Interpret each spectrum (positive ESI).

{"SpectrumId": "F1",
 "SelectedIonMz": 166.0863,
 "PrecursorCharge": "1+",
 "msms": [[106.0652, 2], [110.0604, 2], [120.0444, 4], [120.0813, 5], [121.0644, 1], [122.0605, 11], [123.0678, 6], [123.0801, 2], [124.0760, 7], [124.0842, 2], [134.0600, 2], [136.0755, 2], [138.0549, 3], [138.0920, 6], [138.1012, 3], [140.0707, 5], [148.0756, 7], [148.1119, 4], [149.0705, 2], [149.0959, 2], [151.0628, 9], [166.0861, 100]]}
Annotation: Composition C9H12NO2+; not identified further. Confidence 1.00. RT = 116 s.
Annotated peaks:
  166.0861 C9H12NO2+ (precursor)
  151.0628 C8H9NO2+•
  148.0756 C9H10NO+ (H2O lost)
  140.0707 C7H10NO2+ (C2H2 lost)
  138.0920 C8H12NO+ (CO lost)
  138.0549 C7H8NO2+ (C2H4 lost)
  136.0755 C8H10NO+ (CH2O lost)
  134.0600 C8H8NO+ (CH4O lost)
  124.0760 C7H10NO+ (C2H2O lost)
  123.0801 C8H11O+ (HNCO lost)
  123.0678 C7H9NO+•
  122.0605 C7H8NO+ (C2H4O lost)
  121.0644 C8H9O+ (CH3NO lost)
  120.0813 C8H10N+ (CH2O2 lost)
  120.0444 C7H6NO+ (C2H6O lost)
  110.0604 C6H8NO+ (C3H4O lost)
  106.0652 C7H8N+ (C2H4O2 lost)

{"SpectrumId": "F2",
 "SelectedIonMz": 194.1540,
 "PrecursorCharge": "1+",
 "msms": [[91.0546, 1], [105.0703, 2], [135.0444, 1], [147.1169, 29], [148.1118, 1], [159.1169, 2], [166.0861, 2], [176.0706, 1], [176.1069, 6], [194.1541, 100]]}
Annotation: Composition C12H20NO+; not identified further. Confidence 0.98. RT = 124 s.
Annotated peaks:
  194.1541 C12H20NO+ (precursor)
  159.1169 C12H15+ (H2O + NH3 lost)
  148.1118 C10H14N+ (C2H6O lost)
  147.1169 C11H15+ (CH5NO lost)
  105.0703 C8H9+ (C4H11NO lost)

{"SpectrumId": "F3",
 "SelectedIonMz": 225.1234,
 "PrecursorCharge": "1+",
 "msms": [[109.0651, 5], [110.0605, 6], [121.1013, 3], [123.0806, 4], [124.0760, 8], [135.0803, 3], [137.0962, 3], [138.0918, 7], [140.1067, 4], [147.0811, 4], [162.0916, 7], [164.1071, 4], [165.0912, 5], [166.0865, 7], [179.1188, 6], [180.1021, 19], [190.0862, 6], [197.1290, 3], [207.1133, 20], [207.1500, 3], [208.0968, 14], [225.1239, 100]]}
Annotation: Likely formula C11H16N2O3 ([M+H]+, ion C11H17N2O3+). Confidence 0.83. RT = 137 s.
Annotated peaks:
  225.1239 C11H17N2O3+ (precursor)
  208.0968 C11H14NO3+ (NH3 lost)
  207.1133 C11H15N2O2+ (H2O lost)
  197.1290 C10H17N2O2+ (CO lost)
  190.0862 C11H12NO2+ (H2O + NH3 lost)
  180.1021 C10H14NO2+ (CH3NO lost)
  179.1188 C10H15N2O+ (CH2O2 lost)
  166.0865 C9H12NO2+ (C2H5NO lost)
  165.0912 C10H13O2+ (CH4N2O lost)
  164.1071 C10H14NO+ (CH3NO2 lost)
  162.0916 C10H12NO+ (CH5NO2 lost)
  147.0811 C10H11O+ (CH6N2O2 lost)
  140.1067 C8H14NO+ (C3H3NO2 lost)
  138.0918 C8H12NO+ (C3H5NO2 lost)
  137.0962 C9H13O+ (C2H4N2O2 lost)
  135.0803 C9H11O+ (C2H6N2O2 lost)
  124.0760 C7H10NO+ (C4H7NO2 lost)
  123.0806 C8H11O+ (C3H6N2O2 lost)
  121.1013 C9H13+ (C2H4N2O3 lost)
  110.0605 C6H8NO+ (C5H9NO2 lost)
  109.0651 C7H9O+ (C4H8N2O2 lost)

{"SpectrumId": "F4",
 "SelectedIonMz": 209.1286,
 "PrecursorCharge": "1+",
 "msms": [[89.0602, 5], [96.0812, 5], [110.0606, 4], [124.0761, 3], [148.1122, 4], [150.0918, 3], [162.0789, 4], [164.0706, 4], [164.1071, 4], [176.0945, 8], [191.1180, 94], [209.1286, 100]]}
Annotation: Composition C11H17N2O2+; not identified further. Confidence 0.99. RT = 142 s.
Annotated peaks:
  209.1286 C11H17N2O2+ (precursor)
  191.1180 C11H15N2O+ (H2O lost)
  164.1071 C10H14NO+ (CH3NO lost)
  148.1122 C10H14N+ (CH3NO2 lost)
  96.0812 C6H10N+ (C5H7NO2 lost)

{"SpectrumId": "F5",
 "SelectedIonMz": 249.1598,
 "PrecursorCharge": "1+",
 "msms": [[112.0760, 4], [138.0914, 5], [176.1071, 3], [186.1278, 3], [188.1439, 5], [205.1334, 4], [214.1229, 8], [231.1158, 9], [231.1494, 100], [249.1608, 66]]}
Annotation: Composition C14H21N2O2+; not identified further. Confidence 1.00. RT = 148 s.
Annotated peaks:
  249.1608 C14H21N2O2+ (precursor)
  231.1494 C14H19N2O+ (H2O lost)
  214.1229 C14H16NO+ (H2O + NH3 lost)
  205.1334 C12H17N2O+ (C2H4O lost)
  188.1439 C13H18N+ (CH3NO2 lost)
  138.0914 C8H12NO+ (C6H9NO lost)

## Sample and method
Source given for the study: environmental samples
MS platform: Q Exactive
Preparation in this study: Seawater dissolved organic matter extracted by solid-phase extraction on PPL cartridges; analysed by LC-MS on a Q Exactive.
Extract: solid-phase extraction, PPL cartridge
Setting: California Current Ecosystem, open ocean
Material: seawater dissolved organic matter
Title: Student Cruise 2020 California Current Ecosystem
